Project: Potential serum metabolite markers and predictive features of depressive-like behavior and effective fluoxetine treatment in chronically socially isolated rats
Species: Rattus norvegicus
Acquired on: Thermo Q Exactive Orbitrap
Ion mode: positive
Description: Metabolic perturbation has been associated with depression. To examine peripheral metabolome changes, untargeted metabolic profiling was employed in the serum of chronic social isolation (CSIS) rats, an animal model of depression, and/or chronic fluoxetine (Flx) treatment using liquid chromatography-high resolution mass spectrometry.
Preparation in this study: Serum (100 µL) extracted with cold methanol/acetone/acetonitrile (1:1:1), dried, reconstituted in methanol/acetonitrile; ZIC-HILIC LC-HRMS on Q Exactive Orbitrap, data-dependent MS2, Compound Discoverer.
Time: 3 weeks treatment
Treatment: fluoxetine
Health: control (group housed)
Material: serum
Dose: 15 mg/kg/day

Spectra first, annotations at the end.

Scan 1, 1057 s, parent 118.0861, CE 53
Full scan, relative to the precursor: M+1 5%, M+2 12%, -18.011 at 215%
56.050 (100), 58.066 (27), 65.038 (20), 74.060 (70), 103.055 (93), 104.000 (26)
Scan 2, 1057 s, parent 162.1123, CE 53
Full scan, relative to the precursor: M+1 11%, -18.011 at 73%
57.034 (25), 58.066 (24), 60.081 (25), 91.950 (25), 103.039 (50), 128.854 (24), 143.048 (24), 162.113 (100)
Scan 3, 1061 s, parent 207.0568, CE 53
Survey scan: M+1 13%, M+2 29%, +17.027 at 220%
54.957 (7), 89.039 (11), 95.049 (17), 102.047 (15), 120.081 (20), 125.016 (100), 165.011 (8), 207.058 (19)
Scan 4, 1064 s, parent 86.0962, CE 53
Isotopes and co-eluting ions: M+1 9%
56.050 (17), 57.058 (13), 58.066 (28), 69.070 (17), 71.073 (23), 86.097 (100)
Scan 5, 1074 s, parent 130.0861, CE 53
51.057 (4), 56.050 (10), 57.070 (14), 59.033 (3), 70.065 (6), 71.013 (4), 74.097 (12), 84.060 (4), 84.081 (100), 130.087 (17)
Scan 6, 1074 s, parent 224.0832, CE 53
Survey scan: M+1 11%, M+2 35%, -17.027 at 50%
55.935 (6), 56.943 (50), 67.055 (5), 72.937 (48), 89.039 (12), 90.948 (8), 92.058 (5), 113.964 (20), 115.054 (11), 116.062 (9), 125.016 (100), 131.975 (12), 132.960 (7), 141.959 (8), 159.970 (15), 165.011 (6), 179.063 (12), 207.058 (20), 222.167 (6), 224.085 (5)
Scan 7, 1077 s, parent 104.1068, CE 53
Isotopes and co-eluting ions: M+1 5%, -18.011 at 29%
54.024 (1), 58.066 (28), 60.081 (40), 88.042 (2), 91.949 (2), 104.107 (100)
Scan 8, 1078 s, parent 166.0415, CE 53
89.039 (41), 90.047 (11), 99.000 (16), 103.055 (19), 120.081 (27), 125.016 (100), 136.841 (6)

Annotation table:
1 (118.0861): Ion formula C5H12NO2+; adduct and structure open.
Fragment ions: 74.060 C3H8NO+; 65.038 C5H5+; 58.066 C3H8N+; 56.050 C3H6N+
2 (162.1123): Ion formula C7H16NO3+; adduct and structure open.
Fragment ions: 162.113 C7H16NO3+ (precursor); 103.039 C4H7O3+; 60.081 C3H10N+; 58.066 C3H8N+; 57.034 C3H5O+
3 (207.0568): Formula only (level 4): ion C12H12ClO+; adduct uncertain.
Fragment ions: 207.058 C12H12ClO+ (precursor); 165.011 C9H6ClO+; 125.016 C7H6Cl+; 102.047 C8H6+•; 95.049 C6H7O+; 89.039 C7H5+
4 (86.0962): Ion formula C5H12N+; adduct and structure open.
Fragment ions: 86.097 C5H12N+ (precursor); 69.070 C5H9+; 58.066 C3H8N+; 56.050 C3H6N+
5 (130.0861): Ion C6H12NO2+, likely [M+H]+ of C6H11NO2; structure open.
Chance of each structure for C6H11NO2 [M+H]+: Pipecolic acid, O=C(O)C1CCCCN1 0.16; 2-iminohexanoic acid, CCCCC(=N)C(=O)O 0.04; something else 0.80
Fragment ions: 130.087 C6H12NO2+ (precursor); 84.081 C5H10N+; 74.097 C4H12N+; 71.013 C3H3O2+; 70.065 C4H8N+; 57.070 C4H9+; 56.050 C3H6N+
6 (224.0832): Ion formula C12H15ClNO+; adduct and structure open. Likely class: Benzene and substituted derivatives.
Fragment ions: 224.085 C12H15ClNO+ (precursor); 207.058 C12H12ClO+; 179.063 C11H12Cl+; 165.011 C9H6ClO+; 125.016 C7H6Cl+; 115.054 C9H7+; 89.039 C7H5+; 67.055 C5H7+
7 (104.1068): Ion formula C5H14NO+; adduct and structure open.
Fragment ions: 104.107 C5H14NO+ (precursor); 60.081 C3H10N+; 58.066 C3H8N+
8 (166.0415): Ion formula C9H9ClN+; adduct and structure open.
Fragment ions: 125.016 C7H6Cl+; 103.055 C8H7+; 99.000 C5H4Cl+; 90.047 C7H6+•; 89.039 C7H5+
